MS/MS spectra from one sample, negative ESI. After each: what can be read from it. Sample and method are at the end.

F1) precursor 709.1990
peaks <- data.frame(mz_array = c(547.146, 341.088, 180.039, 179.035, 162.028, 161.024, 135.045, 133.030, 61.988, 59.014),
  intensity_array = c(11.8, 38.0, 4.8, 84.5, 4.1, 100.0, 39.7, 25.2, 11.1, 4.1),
  ion = c("C26H27O13-", NA, NA, "C9H7O4-", NA, "C9H5O3-", "C8H7O2-", "C8H5O2-", NA, "C2H3O2-"))
Annotation: Composition C32H37O18-; not identified further. Collision energy 27.5.

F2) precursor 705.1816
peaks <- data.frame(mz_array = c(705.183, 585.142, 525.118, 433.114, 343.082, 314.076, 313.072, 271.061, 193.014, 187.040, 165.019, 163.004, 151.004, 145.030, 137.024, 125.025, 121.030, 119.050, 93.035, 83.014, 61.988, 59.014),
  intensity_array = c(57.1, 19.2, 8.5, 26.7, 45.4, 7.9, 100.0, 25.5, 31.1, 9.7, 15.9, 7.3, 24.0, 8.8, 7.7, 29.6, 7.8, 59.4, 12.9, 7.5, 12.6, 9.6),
  ion = c("precursor", "C32H25O11-", NA, NA, NA, NA, "C17H13O6-", "C15H11O5-", "C9H5O5-", "C11H7O3-", "C8H5O4-", NA, NA, "C9H5O2-", "C7H5O3-", "C6H5O3-", "C7H5O2-", "C8H7O-", "C6H5O-", "C4H3O2-", NA, "C2H3O2-"))
Annotation: Composition C36H33O15-; not identified further. Collision energy 27.5.

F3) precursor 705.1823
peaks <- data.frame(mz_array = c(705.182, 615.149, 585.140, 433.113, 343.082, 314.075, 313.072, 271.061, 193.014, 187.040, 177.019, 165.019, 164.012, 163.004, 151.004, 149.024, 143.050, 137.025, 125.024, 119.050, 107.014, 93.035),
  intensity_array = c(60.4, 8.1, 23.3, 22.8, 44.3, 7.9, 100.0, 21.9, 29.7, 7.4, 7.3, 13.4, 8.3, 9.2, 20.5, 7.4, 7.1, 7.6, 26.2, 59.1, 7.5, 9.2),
  ion = c("precursor", NA, NA, NA, NA, NA, "C17H13O6-", "C15H11O5-", "C9H5O5-", "C11H7O3-", "C9H5O4-", "C8H5O4-", NA, NA, NA, "C8H5O3-", "C10H7O-", "C7H5O3-", "C6H5O3-", "C8H7O-", NA, "C6H5O-"))
Annotation: Likely formula C36H34O15 ([M-H]-, ion C36H33O15-). Collision energy 27.5.

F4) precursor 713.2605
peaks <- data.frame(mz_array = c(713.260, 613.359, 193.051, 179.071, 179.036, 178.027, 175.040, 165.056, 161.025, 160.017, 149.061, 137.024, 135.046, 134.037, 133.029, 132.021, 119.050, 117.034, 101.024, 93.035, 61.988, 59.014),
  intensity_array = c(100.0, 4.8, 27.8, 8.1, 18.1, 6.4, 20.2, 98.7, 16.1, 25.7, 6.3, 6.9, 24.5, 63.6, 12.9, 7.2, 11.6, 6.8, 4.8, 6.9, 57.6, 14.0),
  ion = c("precursor", NA, "C10H9O4-", "C10H11O3-", "C9H7O4-", NA, "C10H7O3-", "C9H9O3-", "C9H5O3-", NA, "C9H9O2-", "C7H5O3-", "C8H7O2-", "C8H6O2-•", "C8H5O2-", NA, "C8H7O-", "C8H5O-", "C4H5O3-", "C6H5O-", NA, "C2H3O2-"))
Annotation: Composition C40H41O12-; not identified further. Likely class: Dibenzylbutane lignans. Collision energy 27.5.

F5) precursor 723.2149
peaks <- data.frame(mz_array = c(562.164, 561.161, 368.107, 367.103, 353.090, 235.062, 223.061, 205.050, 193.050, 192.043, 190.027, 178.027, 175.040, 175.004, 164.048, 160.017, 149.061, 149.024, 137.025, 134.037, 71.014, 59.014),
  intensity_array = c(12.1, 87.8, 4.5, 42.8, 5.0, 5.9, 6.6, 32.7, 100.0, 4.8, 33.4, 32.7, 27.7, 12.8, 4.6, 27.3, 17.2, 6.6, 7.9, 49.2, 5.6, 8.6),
  ion = c(NA, NA, NA, "C17H19O9-", NA, "C12H11O5-", "C11H11O5-", "C11H9O4-", "C10H9O4-", NA, "C10H6O4-•", "C9H6O4-•", "C10H7O3-", NA, NA, NA, "C9H9O2-", "C8H5O3-", "C7H5O3-", "C8H6O2-•", "C3H3O2-", "C2H3O2-"))
Annotation: Likely formula C33H40O18 ([M-H]-, ion C33H39O18-). Collision energy 27.5.

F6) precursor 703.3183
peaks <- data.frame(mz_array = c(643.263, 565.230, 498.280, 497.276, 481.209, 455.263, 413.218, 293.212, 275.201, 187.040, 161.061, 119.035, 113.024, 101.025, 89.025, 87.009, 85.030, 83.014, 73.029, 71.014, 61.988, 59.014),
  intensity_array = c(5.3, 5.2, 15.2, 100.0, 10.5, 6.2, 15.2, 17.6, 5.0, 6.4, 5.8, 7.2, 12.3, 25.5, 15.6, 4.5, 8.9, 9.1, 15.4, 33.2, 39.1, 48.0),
  ion = c("C30H43O15- loss of C3H8O", NA, NA, "C26H41O9-", "C24H33O10-", NA, NA, "C18H29O3-", NA, "C11H7O3-", "C10H9O2-", "C4H7O4-", "C5H5O3-", "C4H5O3-", "C3H5O3-", "C3H3O3-", "C4H5O2-", "C4H3O2-", "C3H5O2-", "C3H3O2-", NA, "C2H3O2-"))
Annotation: Composition C33H51O16-; not identified further. Collision energy 27.5.

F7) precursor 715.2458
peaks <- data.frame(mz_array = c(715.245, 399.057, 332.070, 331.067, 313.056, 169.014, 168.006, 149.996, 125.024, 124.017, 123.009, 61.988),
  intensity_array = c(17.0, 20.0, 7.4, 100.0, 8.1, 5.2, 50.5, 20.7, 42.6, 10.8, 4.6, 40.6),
  ion = c("precursor", "C16H15O12-", NA, "C13H15O10-", "C13H13O9-", "C7H5O5-", "C7H4O5-•", NA, "C6H5O3-", "C6H4O3-•", NA, NA))
Annotation: Composition C32H43O18-; not identified further. Collision energy 27.5.

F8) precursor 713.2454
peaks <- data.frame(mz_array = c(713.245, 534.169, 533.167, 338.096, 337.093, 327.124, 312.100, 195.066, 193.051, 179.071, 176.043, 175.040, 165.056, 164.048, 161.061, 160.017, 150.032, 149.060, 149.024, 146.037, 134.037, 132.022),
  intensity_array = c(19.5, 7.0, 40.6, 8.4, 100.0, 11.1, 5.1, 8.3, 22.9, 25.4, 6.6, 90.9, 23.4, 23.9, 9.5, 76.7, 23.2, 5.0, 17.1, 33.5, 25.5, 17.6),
  ion = c("precursor", NA, "C26H29O12-", NA, "C16H17O8-", "C19H19O5-", NA, "C10H11O4-", "C10H9O4-", "C10H11O3-", NA, "C10H7O3-", "C9H9O3-", "C9H8O3-•", "C10H9O2-", NA, "C8H6O3-•", "C9H9O2-", "C8H5O3-", "C9H6O2-•", "C8H6O2-•", NA))
Annotation: Composition C36H41O15-; not identified further. Likely class: Lignan glycosides. Collision energy 27.5.

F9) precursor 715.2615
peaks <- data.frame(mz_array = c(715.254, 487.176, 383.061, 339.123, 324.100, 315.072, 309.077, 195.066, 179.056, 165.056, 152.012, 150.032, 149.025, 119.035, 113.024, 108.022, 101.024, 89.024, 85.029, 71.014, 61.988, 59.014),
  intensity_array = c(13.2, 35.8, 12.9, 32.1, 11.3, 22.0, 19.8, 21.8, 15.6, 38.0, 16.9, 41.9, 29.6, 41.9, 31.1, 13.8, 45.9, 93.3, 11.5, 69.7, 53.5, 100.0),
  ion = c(NA, "C29H27O7-", NA, NA, NA, "C13H15O9-", "C18H13O5-", "C10H11O4-", "C6H11O6-", "C9H9O3-", "C7H4O4-•", "C8H6O3-•", "C8H5O3-", "C4H7O4-", "C5H5O3-", "C6H4O2-•", "C4H5O3-", "C3H5O3-", "C4H5O2-", "C3H3O2-", NA, "C2H3O2-"))
Annotation: Composition C36H43O15-; not identified further. Collision energy 27.5.

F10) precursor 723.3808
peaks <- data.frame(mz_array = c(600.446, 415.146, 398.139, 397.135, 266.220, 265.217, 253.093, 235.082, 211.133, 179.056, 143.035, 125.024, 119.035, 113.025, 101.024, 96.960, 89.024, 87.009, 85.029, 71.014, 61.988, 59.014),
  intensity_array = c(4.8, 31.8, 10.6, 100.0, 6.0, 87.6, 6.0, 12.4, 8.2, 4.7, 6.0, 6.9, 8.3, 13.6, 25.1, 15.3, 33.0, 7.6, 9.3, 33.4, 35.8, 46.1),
  ion = c(NA, "C15H27O13-", NA, "C15H25O12-", NA, "C17H29O2-", "C9H17O8-", NA, NA, "C6H11O6-", "C6H7O4-", "C6H5O3-", "C4H7O4-", "C5H5O3-", "C4H5O3-", NA, "C3H5O3-", "C3H3O3-", "C4H5O2-", "C3H3O2-", NA, "C2H3O2-"))
Annotation: Composition C34H59O16-; not identified further. Collision energy 27.5.

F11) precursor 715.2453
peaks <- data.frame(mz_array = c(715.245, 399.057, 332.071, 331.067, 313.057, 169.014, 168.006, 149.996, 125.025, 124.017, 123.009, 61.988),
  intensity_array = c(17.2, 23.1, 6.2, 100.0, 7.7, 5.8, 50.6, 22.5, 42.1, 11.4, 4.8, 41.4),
  ion = c("precursor", "C16H15O12-", NA, "C13H15O10-", "C13H13O9-", "C7H5O5-", "C7H4O5-•", NA, "C6H5O3-", "C6H4O3-•", NA, NA))
Annotation: Composition C32H43O18-; not identified further. Collision energy 27.5.

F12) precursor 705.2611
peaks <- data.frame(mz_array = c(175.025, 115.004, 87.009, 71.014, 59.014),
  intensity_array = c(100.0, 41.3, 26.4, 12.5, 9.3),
  ion = c("C6H7O6-", "C4H3O4-", "C3H3O3-", "C3H3O2-", "C2H3O2-"))
Annotation: Precursor ion composition C31H45O18-; no structure assigned. Collision energy 27.5.

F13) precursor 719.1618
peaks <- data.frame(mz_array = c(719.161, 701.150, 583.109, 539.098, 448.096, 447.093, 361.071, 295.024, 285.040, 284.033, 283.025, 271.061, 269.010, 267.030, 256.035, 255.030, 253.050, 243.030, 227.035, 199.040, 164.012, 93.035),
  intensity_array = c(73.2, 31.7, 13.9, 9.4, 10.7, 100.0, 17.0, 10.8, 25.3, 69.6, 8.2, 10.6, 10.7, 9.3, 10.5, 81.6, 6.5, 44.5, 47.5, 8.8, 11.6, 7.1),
  ion = c("precursor", NA, NA, NA, NA, "C21H19O11-", NA, NA, NA, "C15H8O6-•", NA, NA, NA, NA, NA, NA, NA, "C13H7O5-", "C13H7O4-", "C12H7O3-", NA, "C6H5O-"))
Annotation: Likely formula C36H32O16 ([M-H]-, ion C36H31O16-). Collision energy 27.5.

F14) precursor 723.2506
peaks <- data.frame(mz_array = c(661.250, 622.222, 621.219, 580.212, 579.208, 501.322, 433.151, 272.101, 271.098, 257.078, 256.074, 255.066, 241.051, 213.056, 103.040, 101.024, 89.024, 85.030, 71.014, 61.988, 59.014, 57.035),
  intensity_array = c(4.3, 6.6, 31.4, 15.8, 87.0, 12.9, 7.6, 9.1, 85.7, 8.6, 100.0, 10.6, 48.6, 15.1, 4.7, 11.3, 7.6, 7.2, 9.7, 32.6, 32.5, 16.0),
  ion = c("C33H41O14- loss of CH2O3", NA, "C30H37O14-", NA, "C28H35O13-", NA, "C22H25O9-", NA, "C16H15O4-", NA, "C15H12O4-•", "C15H11O4-", "C14H9O4-", "C13H9O3-", "C4H7O3-", "C4H5O3-", "C3H5O3-", "C4H5O2-", "C3H3O2-", NA, "C2H3O2-", "C3H5O-"))
Annotation: Composition C34H43O17-; not identified further. Collision energy 27.5.

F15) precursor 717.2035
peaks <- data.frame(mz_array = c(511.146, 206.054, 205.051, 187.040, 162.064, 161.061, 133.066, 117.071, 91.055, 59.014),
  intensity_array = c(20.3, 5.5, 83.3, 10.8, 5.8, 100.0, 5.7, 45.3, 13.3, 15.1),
  ion = c("C23H27O13-", NA, "C11H9O4-", "C11H7O3-", NA, "C10H9O2-", "C9H9O-", "C9H9-", "C7H7-", "C2H3O2-"))
Annotation: Composition C34H37O17-; not identified further. Likely class: Carboxylic acids and derivatives. Collision energy 27.5.

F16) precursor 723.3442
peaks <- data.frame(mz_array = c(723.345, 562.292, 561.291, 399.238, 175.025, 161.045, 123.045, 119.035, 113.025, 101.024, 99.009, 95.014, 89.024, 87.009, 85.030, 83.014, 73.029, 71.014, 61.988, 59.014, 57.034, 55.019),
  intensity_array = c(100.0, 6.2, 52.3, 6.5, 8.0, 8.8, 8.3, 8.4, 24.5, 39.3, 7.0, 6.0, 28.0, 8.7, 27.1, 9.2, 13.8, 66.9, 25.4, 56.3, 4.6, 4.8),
  ion = c("precursor", NA, NA, NA, "C6H7O6-", "C6H9O5-", "C7H7O2-", "C4H7O4-", "C5H5O3-", "C4H5O3-", "C4H3O3-", "C5H3O2-", "C3H5O3-", "C3H3O3-", "C4H5O2-", "C4H3O2-", "C3H5O2-", "C3H3O2-", NA, "C2H3O2-", "C3H5O-", "C3H3O-"))
Annotation: Composition C33H55O17-; not identified further. Collision energy 27.5.

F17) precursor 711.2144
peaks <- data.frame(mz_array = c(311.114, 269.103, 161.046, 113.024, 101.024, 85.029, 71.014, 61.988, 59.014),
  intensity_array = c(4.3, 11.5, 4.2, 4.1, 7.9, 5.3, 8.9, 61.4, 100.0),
  ion = c("C15H19O7-", "C13H17O6-", "C6H9O5-", "C5H5O3-", "C4H5O3-", "C4H5O2-", "C3H3O2-", NA, "C2H3O2-"))
Annotation: Composition C32H39O18-; not identified further. Collision energy 27.5.

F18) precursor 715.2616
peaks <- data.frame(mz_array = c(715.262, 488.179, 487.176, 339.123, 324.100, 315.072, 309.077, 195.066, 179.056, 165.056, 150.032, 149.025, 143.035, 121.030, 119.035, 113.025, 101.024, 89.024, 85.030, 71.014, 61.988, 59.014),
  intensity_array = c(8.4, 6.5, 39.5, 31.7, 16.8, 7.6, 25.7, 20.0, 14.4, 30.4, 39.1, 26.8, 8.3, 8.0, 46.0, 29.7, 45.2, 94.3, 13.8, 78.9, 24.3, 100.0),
  ion = c("precursor", NA, "C29H27O7-", NA, "C19H16O5-•", NA, "C18H13O5-", "C10H11O4-", "C6H11O6-", "C9H9O3-", "C8H6O3-•", "C8H5O3-", "C6H7O4-", "C7H5O2-", "C4H7O4-", "C5H5O3-", "C4H5O3-", "C3H5O3-", "C4H5O2-", "C3H3O2-", NA, "C2H3O2-"))
Annotation: Composition C36H43O15-; not identified further. Collision energy 27.5.

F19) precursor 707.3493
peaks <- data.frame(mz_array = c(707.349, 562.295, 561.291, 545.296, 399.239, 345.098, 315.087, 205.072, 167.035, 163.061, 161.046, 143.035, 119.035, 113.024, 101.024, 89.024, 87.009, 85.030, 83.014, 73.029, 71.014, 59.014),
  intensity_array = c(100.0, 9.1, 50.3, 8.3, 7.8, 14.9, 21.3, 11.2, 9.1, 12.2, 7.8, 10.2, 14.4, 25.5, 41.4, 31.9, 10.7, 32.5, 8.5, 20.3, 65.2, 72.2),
  ion = c("precursor", NA, "C27H45O12-", NA, NA, NA, "C17H15O6-", "C8H13O6-", "C8H7O4-", "C6H11O5-", "C6H9O5-", "C6H7O4-", "C4H7O4-", "C5H5O3-", "C4H5O3-", "C3H5O3-", "C3H3O3-", "C4H5O2-", "C4H3O2-", "C3H5O2-", "C3H3O2-", "C2H3O2-"))
Annotation: Likely formula C33H56O16 ([M-H]-, ion C33H55O16-). Collision energy 27.5.

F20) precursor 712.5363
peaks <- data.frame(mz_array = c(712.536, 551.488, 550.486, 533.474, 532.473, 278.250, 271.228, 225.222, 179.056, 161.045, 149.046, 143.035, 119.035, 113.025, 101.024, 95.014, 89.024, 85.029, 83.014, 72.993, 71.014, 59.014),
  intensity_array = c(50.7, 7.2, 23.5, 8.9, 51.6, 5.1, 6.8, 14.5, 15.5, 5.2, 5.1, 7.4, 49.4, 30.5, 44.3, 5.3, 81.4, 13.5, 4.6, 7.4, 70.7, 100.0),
  ion = c("precursor", NA, "C34H64NO4-", NA, "C34H62NO3-", "C18H32NO-", "C16H31O3-", "C15H29O-", "C6H11O6-", "C6H9O5-", "C5H9O5-", "C6H7O4-", "C4H7O4-", "C5H5O3-", "C4H5O3-", "C5H3O2-", "C3H5O3-", "C4H5O2-", "C4H3O2-", "C2HO3-", "C3H3O2-", "C2H3O2-"))
Annotation: Likely formula C40H75NO9 ([M-H]-, ion C40H74NO9-). Collision energy 27.5.

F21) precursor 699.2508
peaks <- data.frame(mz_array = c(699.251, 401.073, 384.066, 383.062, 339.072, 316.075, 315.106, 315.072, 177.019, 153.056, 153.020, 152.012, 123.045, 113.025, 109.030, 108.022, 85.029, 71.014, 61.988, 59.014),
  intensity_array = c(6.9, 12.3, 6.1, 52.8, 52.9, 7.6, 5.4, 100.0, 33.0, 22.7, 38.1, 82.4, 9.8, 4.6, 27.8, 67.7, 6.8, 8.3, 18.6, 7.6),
  ion = c("precursor", "C16H17O12-", NA, NA, NA, NA, NA, "C13H15O9-", "C9H5O4-", "C8H9O3-", "C7H5O4-", "C7H4O4-•", "C7H7O2-", "C5H5O3-", "C6H5O2-", "C6H4O2-•", "C4H5O2-", "C3H3O2-", NA, "C2H3O2-"))
Annotation: Composition C32H43O17-; not identified further. Collision energy 27.5.

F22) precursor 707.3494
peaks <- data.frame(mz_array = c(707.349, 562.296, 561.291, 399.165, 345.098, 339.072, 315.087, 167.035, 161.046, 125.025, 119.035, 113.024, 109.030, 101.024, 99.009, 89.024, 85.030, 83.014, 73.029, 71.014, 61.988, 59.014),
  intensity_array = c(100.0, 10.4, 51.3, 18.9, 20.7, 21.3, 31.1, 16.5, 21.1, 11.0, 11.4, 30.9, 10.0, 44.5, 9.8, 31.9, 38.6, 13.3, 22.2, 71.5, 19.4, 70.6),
  ion = c("precursor", NA, "C27H45O12-", NA, NA, "C15H15O9-", "C17H15O6-", "C8H7O4-", "C6H9O5-", "C6H5O3-", "C4H7O4-", "C5H5O3-", "C6H5O2-", "C4H5O3-", "C4H3O3-", "C3H5O3-", "C4H5O2-", "C4H3O2-", "C3H5O2-", "C3H3O2-", NA, "C2H3O2-"))
Annotation: Composition C33H55O16-; not identified further. Collision energy 27.5.

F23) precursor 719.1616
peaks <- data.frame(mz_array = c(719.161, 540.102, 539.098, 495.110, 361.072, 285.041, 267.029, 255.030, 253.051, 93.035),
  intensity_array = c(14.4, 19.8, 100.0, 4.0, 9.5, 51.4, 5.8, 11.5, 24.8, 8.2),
  ion = c("precursor", NA, "C30H19O10-", "C29H19O8-", "C21H13O6-", "C15H9O6-", NA, NA, "C15H9O4-", "C6H5O-"))
Annotation: Likely formula C36H32O16 ([M-H]-, ion C36H31O16-). Collision energy 27.5.

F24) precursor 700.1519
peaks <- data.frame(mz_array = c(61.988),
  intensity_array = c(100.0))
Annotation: Precursor ion composition C32H30NO17-; no structure assigned. Collision energy 27.5.

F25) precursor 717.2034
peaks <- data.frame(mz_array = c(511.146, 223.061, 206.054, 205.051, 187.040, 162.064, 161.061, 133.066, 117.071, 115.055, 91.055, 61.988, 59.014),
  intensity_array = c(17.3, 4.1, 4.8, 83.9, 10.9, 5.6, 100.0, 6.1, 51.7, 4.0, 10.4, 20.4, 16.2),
  ion = c("C23H27O13-", "C11H11O5-", NA, "C11H9O4-", "C11H7O3-", NA, "C10H9O2-", "C9H9O-", "C9H9-", "C9H7-", "C7H7-", NA, "C2H3O2-"))
Annotation: Composition C34H37O17-; not identified further. Likely class: Carboxylic acids and derivatives. Collision energy 27.5.

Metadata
Study organism: Arundina graminifolia
Mass spectrometer: Q Exactive
Study: Reference metabolome of Arundina graminifolia, several tissues, redundant spectra removed
